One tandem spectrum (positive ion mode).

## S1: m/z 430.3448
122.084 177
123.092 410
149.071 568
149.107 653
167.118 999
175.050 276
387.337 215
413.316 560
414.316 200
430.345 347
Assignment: Tentative composition C26H44N3O2+. Confidence 0.52. It comes off at 7.9 min.
Peak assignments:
  123.092 = C7H11N2+
  149.071 = C8H9N2O+
  149.107 = C9H13N2+
  167.118 = C9H15N2O+
  175.050 = C9H7N2O2+
  387.337 = C25H43N2O+
  413.316 = C26H41N2O2+
  414.316 = C25H40N3O2+
  430.345 = C26H44N3O2+ precursor

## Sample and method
Organism or sample type: Homo sapiens
Instrument: Q Exactive
Preparation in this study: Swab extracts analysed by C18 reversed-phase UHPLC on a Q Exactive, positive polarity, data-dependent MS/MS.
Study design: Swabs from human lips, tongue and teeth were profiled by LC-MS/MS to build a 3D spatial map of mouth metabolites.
Method: C18 RP-UHPLC, Q Exactive, positive mode
Material: mouth swab
Dataset: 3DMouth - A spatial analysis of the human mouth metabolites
Tags: Human, Swab, Mouth, Teeth
